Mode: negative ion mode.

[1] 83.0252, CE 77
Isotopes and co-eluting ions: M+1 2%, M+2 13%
40.0066 / 8 | 41.0146 / 40 | 68.0017 / 8 <C2N2O-•> | 83.0252 / 100 <precursor>
Annotation: Likely formula C3H4N2O ([M-H]-, ion C3H3N2O-). (p = 0.99). Retention time: 6.4 min.
Possible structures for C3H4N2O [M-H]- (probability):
- N-cyanoacetamide, CC(=O)NC#N, p=43%
- not listed, p=57%

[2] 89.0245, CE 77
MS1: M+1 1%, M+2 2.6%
41.0034 / 10 <C2HO- (loss of CH4O2)> | 43.0190 / 43 <C2H3O- (loss of CH2O2)> | 87.0088 / 3 | 89.0246 / 100 <precursor>
Annotation: The ion is C3H5O3-. (p = 1.00). Retention time: 6.4 min.

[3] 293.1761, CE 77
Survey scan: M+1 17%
124.8807 / 9 | 198.1536 / 9 | 220.1467 / 62 <C14H20O2-•> | 221.1552 / 100 <C14H21O2- (loss of C3H4O2)> | 236.1056 / 63 <C13H16O4-•> | 273.8558 / 9
Annotation: Best formula C15H22O2 as [M+CH3COO]-; not identified further. Retention time: 6.4 min.

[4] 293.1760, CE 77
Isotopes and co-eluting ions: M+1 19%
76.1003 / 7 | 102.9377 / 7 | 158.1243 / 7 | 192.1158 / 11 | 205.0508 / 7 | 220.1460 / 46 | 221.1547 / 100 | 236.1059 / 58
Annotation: Unassigned. Retention time: 6.6 min.

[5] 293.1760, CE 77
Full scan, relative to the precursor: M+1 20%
106.9067 / 8 | 192.1158 / 12 <C12H16O2-•> | 213.8000 / 7 | 220.1467 / 67 <C14H20O2-•> | 221.1548 / 100 <C14H21O2- (loss of C3H4O2)> | 236.1058 / 50 <C13H16O4-•>
Annotation: Precursor ion composition C17H25O4-; no structure assigned. Retention time: 6.6 min.

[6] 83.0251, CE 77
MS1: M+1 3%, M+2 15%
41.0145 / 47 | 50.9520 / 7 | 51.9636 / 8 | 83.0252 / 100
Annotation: The ion is C3H3N2O-. (p = 1.00). Retention time: 6.7 min.
Possible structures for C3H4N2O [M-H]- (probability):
- 1,3-Dihydroimidazol-2-one, O=c1[nH]cc[nH]1, p=28%
- Cyanoacetamide, N#CCC(N)=O, p=4%
- 4H-1,3-oxazol-5-imine, N=C1CN=CO1, p=4%
- not listed, p=64%

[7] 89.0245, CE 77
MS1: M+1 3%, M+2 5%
41.0033 / 8 <C2HO- (loss of CH4O2)> | 43.0190 / 40 <C2H3O- (loss of CH2O2)> | 56.9785 / 3 | 71.8761 / 4 | 89.0246 / 100 <precursor>
Annotation: The ion is C3H5O3-. (p = 1.00). Retention time: 6.7 min.

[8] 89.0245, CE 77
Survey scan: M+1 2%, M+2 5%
41.0033 / 9 <C2HO- (loss of CH4O2)> | 43.0191 / 39 <C2H3O- (loss of CH2O2)> | 47.0256 / 4 | 89.0246 / 100 <precursor>
Annotation: The ion is C3H5O3-. (p = 1.00). Retention time: 6.8 min.

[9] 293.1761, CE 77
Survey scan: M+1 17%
71.0141 / 5 <C3H3O2-> | 220.1466 / 59 <C14H20O2-•> | 221.1550 / 100 <C14H21O2- (loss of C3H4O2)> | 236.1057 / 65 <C13H16O4-•>
Annotation: Likely formula C17H26O4 ([M-H]-, ion C17H25O4-). (p = 0.98). Retention time: 6.8 min.
Possible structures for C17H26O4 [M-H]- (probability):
- CC(C)(C)C1=CC(O)(CCC(=O)O)C=C(C(C)(C)C)C1=O, p=37%
- CCOC(=O)C1=CC(O)(C(C)(C)C)C(=O)C(C(C)(C)C)=C1, p=4%
- (3,5-ditert-butyl-4-hydroxyphenyl) 3-hydroxypropanoate, CC(C)(C)c1cc(OC(=O)CCO)cc(C(C)(C)C)c1O, p=4%
- not listed, p=55%

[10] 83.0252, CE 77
40.0068 / 11 | 41.0145 / 39 | 41.9988 / 10 <CNO- (loss of C2H3N)> | 46.0535 / 7 | 68.0019 / 8 <C2N2O-•> | 83.0252 / 100 <precursor>
Annotation: Likely formula C3H4N2O ([M-H]-, ion C3H3N2O-). (p = 0.96). Retention time: 6.8 min.
Possible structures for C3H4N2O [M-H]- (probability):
- N-cyanoacetamide, CC(=O)NC#N, p=43%
- not listed, p=57%

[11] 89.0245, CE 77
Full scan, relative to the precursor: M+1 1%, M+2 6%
41.0033 / 8 <C2HO- (loss of CH4O2)> | 43.0190 / 35 <C2H3O- (loss of CH2O2)> | 80.0916 / 3 | 89.0246 / 100 <precursor>
Annotation: The ion is C3H5O3-. (p = 1.00). Retention time: 6.8 min.

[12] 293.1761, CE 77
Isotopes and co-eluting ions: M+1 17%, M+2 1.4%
192.1173 / 7 | 220.1478 / 48 <C14H20O2-•> | 221.1550 / 100 <C14H21O2- (loss of C3H4O2)> | 236.1058 / 54 <C13H16O4-•>
Annotation: Likely formula C17H26O4 ([M-H]-, ion C17H25O4-). (p = 0.97). Retention time: 6.9 min.
Possible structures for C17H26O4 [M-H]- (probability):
- CC(C)(C)C1=CC(O)(CCC(=O)O)C=C(C(C)(C)C)C1=O, p=36%
- CCOC(=O)C1=CC(O)(C(C)(C)C)C(=O)C(C(C)(C)C)=C1, p=4%
- (3,5-ditert-butyl-4-hydroxyphenyl) 3-hydroxypropanoate, CC(C)(C)c1cc(OC(=O)CCO)cc(C(C)(C)C)c1O, p=4%
- not listed, p=56%

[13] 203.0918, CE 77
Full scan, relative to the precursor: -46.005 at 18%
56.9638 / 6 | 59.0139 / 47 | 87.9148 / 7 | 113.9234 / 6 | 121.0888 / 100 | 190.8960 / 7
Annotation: No confident match or formula. Retention time: 6.9 min.

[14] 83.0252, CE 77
41.0146 / 45 | 41.9242 / 6 | 68.0020 / 7 <C2N2O-•> | 83.0253 / 100 <precursor>
Annotation: Likely formula C3H4N2O ([M-H]-, ion C3H3N2O-). (p = 0.98). Retention time: 6.9 min.
Possible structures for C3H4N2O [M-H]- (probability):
- N-cyanoacetamide, CC(=O)NC#N, p=14%
- not listed, p=86%

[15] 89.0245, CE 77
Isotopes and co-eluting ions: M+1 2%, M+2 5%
41.0033 / 8 <C2HO- (loss of CH4O2)> | 43.0190 / 45 <C2H3O- (loss of CH2O2)> | 89.0245 / 100 <precursor>
Annotation: The ion is C3H5O3-. (p = 1.00). Retention time: 6.9 min.

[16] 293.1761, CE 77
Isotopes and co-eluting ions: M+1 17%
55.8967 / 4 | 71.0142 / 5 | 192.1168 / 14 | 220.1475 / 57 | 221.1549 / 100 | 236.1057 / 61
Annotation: Not annotated. Retention time: 6.9 min.

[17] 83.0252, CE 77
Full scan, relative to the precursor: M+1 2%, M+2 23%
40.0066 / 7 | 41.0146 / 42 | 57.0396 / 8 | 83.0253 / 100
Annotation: The ion is C3H3N2O-. (p = 1.00). Retention time: 6.9 min.
Possible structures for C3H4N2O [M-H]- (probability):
- 1,3-Dihydroimidazol-2-one, O=c1[nH]cc[nH]1, p=28%
- Cyanoacetamide, N#CCC(N)=O, p=5%
- 4H-1,3-oxazol-5-imine, N=C1CN=CO1, p=5%
- not listed, p=62%

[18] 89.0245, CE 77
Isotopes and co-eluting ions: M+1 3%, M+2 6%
41.0034 / 7 <C2HO- (loss of CH4O2)> | 43.0191 / 43 <C2H3O- (loss of CH2O2)> | 59.0297 / 4 | 89.0246 / 100 <precursor>
Annotation: The ion is C3H5O3-. (p = 1.00). Retention time: 7.0 min.

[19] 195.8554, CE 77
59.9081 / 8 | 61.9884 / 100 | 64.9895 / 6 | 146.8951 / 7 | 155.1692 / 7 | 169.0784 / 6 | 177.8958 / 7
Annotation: No confident match or formula. Retention time: 7.0 min.

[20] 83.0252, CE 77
40.0067 / 10 | 41.0147 / 31 | 41.9986 / 6 <CNO- (loss of C2H3N)> | 83.0253 / 100 <precursor>
Annotation: Likely formula C3H4N2O ([M-H]-, ion C3H3N2O-). (p = 0.98). Retention time: 7.1 min.
Possible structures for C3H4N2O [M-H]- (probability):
- N-cyanoacetamide, CC(=O)NC#N, p=20%
- not listed, p=80%

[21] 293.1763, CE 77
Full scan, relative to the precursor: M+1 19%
71.0141 / 8 <C3H3O2-> | 220.1468 / 45 <C14H20O2-•> | 221.1549 / 100 <C14H21O2- (loss of C3H4O2)> | 236.1056 / 57 <C13H16O4-•>
Annotation: Likely formula C17H26O4 ([M-H]-, ion C17H25O4-). (p = 0.98). Retention time: 7.1 min.
Possible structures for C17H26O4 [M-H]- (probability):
- CC(C)(C)C1=CC(O)(CCC(=O)O)C=C(C(C)(C)C)C1=O, p=37%
- CCOC(=O)C1=CC(O)(C(C)(C)C)C(=O)C(C(C)(C)C)=C1, p=4%
- (3,5-ditert-butyl-4-hydroxyphenyl) 3-hydroxypropanoate, CC(C)(C)c1cc(OC(=O)CCO)cc(C(C)(C)C)c1O, p=4%
- not listed, p=55%

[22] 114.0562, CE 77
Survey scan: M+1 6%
68.0507 / 2 <C4H6N- (loss of CH2O2)> | 81.0244 / 1 | 86.0248 / 1 <C3H4NO2- (loss of C2H4)> | 114.0563 / 100 <precursor>
Annotation: The ion is C5H8NO2-. (p = 1.00). Retention time: 7.1 min.

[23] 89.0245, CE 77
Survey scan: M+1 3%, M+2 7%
41.0034 / 7 <C2HO- (loss of CH4O2)> | 43.0190 / 42 <C2H3O- (loss of CH2O2)> | 75.0757 / 4 | 89.0246 / 100 <precursor>
Annotation: The ion is C3H5O3-. (p = 1.00). Retention time: 7.1 min.

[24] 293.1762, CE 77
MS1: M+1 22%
58.8885 / 5 | 82.1002 / 6 | 192.1174 / 9 | 220.1477 / 51 <C14H20O2-•> | 221.1548 / 100 <C14H21O2- (loss of C3H4O2)> | 236.1058 / 59 <C13H16O4-•>
Annotation: Precursor ion composition C17H25O4-; no structure assigned. Retention time: 7.2 min.

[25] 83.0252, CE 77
40.0068 / 9 | 41.0146 / 44 | 41.9987 / 8 <CNO- (loss of C2H3N)> | 61.9387 / 6 | 83.0253 / 100 <precursor>
Annotation: Likely formula C3H4N2O ([M-H]-, ion C3H3N2O-). (p = 0.98). Retention time: 7.2 min.
Possible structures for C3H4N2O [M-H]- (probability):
- N-cyanoacetamide, CC(=O)NC#N, p=20%
- not listed, p=80%

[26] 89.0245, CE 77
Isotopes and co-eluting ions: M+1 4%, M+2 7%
41.0034 / 8 <C2HO- (loss of CH4O2)> | 43.0190 / 44 <C2H3O- (loss of CH2O2)> | 47.9077 / 6 | 89.0245 / 100 <precursor>
Annotation: The ion is C3H5O3-. (p = 1.00). Retention time: 7.3 min.

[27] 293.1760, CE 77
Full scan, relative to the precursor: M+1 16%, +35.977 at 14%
94.1156 / 5 | 192.1158 / 7 | 220.1476 / 66 <C14H20O2-•> | 221.1549 / 100 <C14H21O2- (loss of C3H4O2)> | 236.1055 / 56 <C13H16O4-•>
Annotation: The ion is best explained as C17H25O4-. Retention time: 7.3 min.

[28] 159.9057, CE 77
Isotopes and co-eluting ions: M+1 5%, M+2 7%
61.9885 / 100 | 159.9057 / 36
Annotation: Not annotated. Retention time: 7.4 min.

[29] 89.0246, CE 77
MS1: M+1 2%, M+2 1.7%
41.0034 / 6 <C2HO- (loss of CH4O2)> | 43.0191 / 37 <C2H3O- (loss of CH2O2)> | 50.9514 / 5 | 60.0561 / 5 | 71.0134 / 5 <C3H3O2- (loss of H2O)> | 89.0245 / 100 <precursor>
Annotation: The ion is C3H5O3-. (p = 1.00). Retention time: 7.5 min.

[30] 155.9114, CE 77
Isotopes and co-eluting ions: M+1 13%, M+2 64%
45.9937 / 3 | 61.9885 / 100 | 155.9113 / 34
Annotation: Unknown. Retention time: 7.5 min.

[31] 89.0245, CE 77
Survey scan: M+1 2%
41.0033 / 8 <C2HO- (loss of CH4O2)> | 43.0191 / 40 <C2H3O- (loss of CH2O2)> | 74.8924 / 4 | 89.0246 / 100 <precursor>
Annotation: The ion is C3H5O3-. (p = 1.00). Retention time: 7.5 min.

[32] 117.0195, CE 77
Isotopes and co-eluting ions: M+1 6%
73.0296 / 100 <C3H5O2- (loss of CO2)> | 99.0091 / 11 <C4H3O3- (loss of H2O)> | 117.0196 / 29 <precursor>
Annotation: Likely formula C4H6O4 ([M-H]-, ion C4H5O4-). (p = 0.96). Retention time: 7.6 min.
Possible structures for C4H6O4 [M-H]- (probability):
- Succinic acid, O=C(O)CCC(=O)O, p=36%
- not listed, p=64%

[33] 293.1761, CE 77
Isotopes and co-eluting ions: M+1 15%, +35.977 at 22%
71.0141 / 7 <C3H3O2-> | 72.9146 / 4 | 193.1606 / 5 <C13H21O- (loss of C4H4O3)> | 220.1476 / 58 <C14H20O2-•> | 221.1550 / 100 <C14H21O2- (loss of C3H4O2)> | 236.1058 / 64 <C13H16O4-•> | 271.2901 / 4 | 274.8826 / 9
Annotation: Level 4: C17H25O4-. Retention time: 7.6 min.

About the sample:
Sample origin: Escherichia coli
Mass spectrometer: Thermo Orbitrap Exploris 240
Preparation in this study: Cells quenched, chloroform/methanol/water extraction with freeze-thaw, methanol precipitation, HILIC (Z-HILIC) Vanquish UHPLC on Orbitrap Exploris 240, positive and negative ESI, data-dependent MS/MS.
Dose: 4x MIC
Strain: clinical isolate
Time: 4 h
Material: bacterial cell pellet
Data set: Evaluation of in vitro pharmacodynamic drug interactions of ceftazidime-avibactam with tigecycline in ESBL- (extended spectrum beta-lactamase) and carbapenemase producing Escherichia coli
